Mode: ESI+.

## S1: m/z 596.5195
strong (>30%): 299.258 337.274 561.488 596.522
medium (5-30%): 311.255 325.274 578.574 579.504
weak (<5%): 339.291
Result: Best ion formula, uncertain: C36H70NO5+. It comes off at 7.4 min.
Assigned peaks: 299.258 C18H35O3+ | 325.274 C20H37O3+ | 337.274 C21H37O3+ | 339.291 C21H39O3+ | 561.488 C36H65O4+ (H2O + NH3 lost) | 579.504 C36H67O5+ (NH3 lost) | 596.522 precursor

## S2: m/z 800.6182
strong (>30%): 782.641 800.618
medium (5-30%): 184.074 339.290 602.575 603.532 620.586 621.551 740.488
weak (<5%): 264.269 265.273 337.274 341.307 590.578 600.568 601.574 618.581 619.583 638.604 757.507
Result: The ion is best explained as C45H86NO10+. It comes off at 7.3 min.
Assigned peaks: 184.074 C9H12O4+• | 264.269 C18H34N+ | 337.274 C21H37O3+ | 339.290 C21H39O3+ | 341.307 C21H41O3+ | 602.575 C36H76NO5+ | 603.532 C39H71O4+ | 618.581 C40H76NO3+ | 619.583 C44H75O+ | 620.586 C44H76O+• | 800.618 precursor

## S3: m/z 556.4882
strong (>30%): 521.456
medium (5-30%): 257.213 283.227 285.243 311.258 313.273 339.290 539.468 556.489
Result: C33H66NO5+; most likely C33H62O5 as [M+NH4]+. No structure assigned. Class: Glycerolipids. Confidence 1.00. It comes off at 7.0 min.
Assigned peaks: 257.213 C15H29O3+ | 283.227 C17H31O3+ | 285.243 C17H33O3+ | 311.258 C19H35O3+ | 313.273 C19H37O3+ | 339.290 C21H39O3+ | 521.456 C33H61O4+ (H2O + NH3 lost) | 539.468 C33H63O5+ (NH3 lost) | 556.489 precursor

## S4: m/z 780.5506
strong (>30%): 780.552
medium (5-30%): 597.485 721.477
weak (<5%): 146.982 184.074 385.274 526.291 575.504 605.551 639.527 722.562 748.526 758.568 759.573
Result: Composition C42H80NNaO8P+; not identified further. Class: Glycerophospholipids. This ion alone may not settle the call. Confidence 0.93. It comes off at 6.5 min.
Assigned peaks: 146.982 C2H5NaO4P+ | 526.291 C25H46NNaO7P+ | 721.477 C39H71NaO8P+ (C3H9N lost) | 748.526 C41H76NNaO7P+ (CH4O lost) | 780.552 precursor

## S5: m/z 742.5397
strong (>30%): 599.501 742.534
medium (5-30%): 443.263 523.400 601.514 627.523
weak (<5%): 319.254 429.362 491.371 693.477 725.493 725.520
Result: phosphatidylethanolamine; PE 36:3; C41H76NO8P; [M+H]+. It comes off at 5.6 min.
Assigned peaks: 491.371 C30H51O5+ | 742.534 precursor

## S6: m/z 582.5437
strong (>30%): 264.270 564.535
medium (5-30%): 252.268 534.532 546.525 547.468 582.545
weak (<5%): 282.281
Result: Lipid Cer 36:1;O3 (C36H71NO4, [M+H]+); chains and positions are not fixed. Confidence 0.96. It comes off at 6.6 min.
Assigned peaks: 252.268 C17H34N+ | 264.270 C18H34N+ | 282.281 C18H36NO+ | 546.525 C36H68NO2+ (2 H2O lost) | 564.535 C36H70NO3+ (H2O lost) | 582.545 precursor

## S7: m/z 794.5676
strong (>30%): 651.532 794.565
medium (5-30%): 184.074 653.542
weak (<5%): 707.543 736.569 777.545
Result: Composition C45H81NO8P+; not identified further. Confidence 0.95. It comes off at 6.3 min.
Assigned peaks: 184.074 C5H15NO4P+ | 777.545 C45H78O8P+ (NH3 lost) | 794.565 precursor

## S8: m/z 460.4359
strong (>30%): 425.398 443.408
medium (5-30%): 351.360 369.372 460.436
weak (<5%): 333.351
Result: C27H58NO4+; most likely C27H54O4 as [M+NH4]+. No structure assigned. Class: Glycerolipids. Confidence 0.78. It comes off at 6.4 min.
Assigned peaks: 333.351 C24H45+ | 369.372 C24H49O2+ (C3H9NO2 lost) | 425.398 C27H53O3+ (H2O + NH3 lost) | 443.408 C27H55O4+ (NH3 lost) | 460.436 precursor

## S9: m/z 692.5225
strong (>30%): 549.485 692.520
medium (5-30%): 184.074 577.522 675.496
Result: Composition C37H75NO8P+; not identified further. Confidence 0.92. It comes off at 5.7 min.
Assigned peaks: 184.074 C5H15NO4P+ | 549.485 C35H65O4+ | 675.496 C37H72O8P+ (NH3 lost) | 692.520 precursor

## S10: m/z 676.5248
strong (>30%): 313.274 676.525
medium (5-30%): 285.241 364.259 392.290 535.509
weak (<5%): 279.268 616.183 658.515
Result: C37H74NO7P, [M+H]+: PE O-32:1 or an isomer (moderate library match). It comes off at 7.2 min.
Assigned peaks: 285.241 C17H33O3+ | 313.274 C19H37O3+ | 364.259 C18H39NO4P+ | 392.290 C20H43NO4P+ | 676.525 precursor

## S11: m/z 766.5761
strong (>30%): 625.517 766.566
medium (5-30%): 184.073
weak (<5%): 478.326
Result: Lipid: PC O-36:5 (C44H80NO7P, [M+H]+). It comes off at 6.8 min.
Assigned peaks: 184.073 C5H15NO4P+

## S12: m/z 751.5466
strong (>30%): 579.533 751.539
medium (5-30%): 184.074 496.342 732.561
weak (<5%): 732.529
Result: C40H80O10P+; most likely C40H79O10P as [M+H]+. No structure assigned. Confidence 0.96. It comes off at 6.4 min.
Assigned peaks: 184.074 C9H12O4+• | 579.533 C37H71O4+

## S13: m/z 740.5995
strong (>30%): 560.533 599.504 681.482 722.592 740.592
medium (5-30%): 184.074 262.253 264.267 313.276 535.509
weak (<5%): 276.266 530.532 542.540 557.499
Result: C43H82NO8+; most likely C43H81NO8 as [M+H]+. No structure assigned. Confidence 0.96. It comes off at 6.7 min.
Assigned peaks: 184.074 C9H12O4+• | 262.253 C18H32N+ | 313.276 C19H37O3+ | 530.532 C36H68NO+ | 535.509 C35H67O3+ | 560.533 C41H68+• | 722.592 C43H80NO7+ (H2O lost)

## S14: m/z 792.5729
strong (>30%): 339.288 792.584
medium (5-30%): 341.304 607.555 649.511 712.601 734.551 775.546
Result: C42H83NO10P+; most likely C42H79O10P as [M+NH4]+. No structure assigned. Confidence 0.96. It comes off at 5.6 min.
Assigned peaks: 339.288 C21H39O3+ | 341.304 C21H41O3+ | 775.546 C42H80O10P+ (NH3 lost) | 792.584 precursor

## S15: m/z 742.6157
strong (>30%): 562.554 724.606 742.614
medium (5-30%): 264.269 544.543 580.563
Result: Level 3: related to HexCer 35:1;O2, with +C2H4 (+28.0313 Da). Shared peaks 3, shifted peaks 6. Formula C43H83NO8, [M+H]+. The link is tentative. It comes off at 7.2 min.
Assigned peaks: 264.269 C18H34N+ | 544.543 C37H70NO+ | 562.554 C37H72NO2+ | 724.606 C43H82NO7+ (H2O lost) | 742.614 precursor

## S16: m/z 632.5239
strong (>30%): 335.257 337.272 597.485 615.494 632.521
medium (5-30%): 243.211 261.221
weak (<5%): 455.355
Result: Level 4: C37H71NO5 | [M+Na]+. It comes off at 7.0 min.
Assigned peaks: 243.211 C18H27+ | 615.494 C37H68NaO5+ (NH3 lost) | 632.521 precursor

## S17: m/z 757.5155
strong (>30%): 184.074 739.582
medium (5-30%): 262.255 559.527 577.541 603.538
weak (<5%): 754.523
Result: Not annotated. It comes off at 6.6 min.

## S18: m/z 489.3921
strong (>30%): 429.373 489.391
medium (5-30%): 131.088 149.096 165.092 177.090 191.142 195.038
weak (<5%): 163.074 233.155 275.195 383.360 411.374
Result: Composition C31H53O4+; not identified further. Confidence 0.93. It comes off at 5.8 min.
Assigned peaks: 149.096 C10H13O+ | 165.092 C10H13O2+ | 177.090 C11H13O2+ | 233.155 C15H21O2+ | 429.373 C29H49O2+ (C2H4O2 lost) | 489.391 precursor

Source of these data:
Organism or sample type: Mus musculus
Run details: treatment: high-fat diet (54% kcal lard); material: sciatic nerve; method: QTOF positive mode; time: 36 weeks of age; strain: BTBR; genotype: ob/+ heterozygote
Title: Metabolomics Workbench ST000780 - GNPS - High fat diet and sciatic nerves functions
Keywords: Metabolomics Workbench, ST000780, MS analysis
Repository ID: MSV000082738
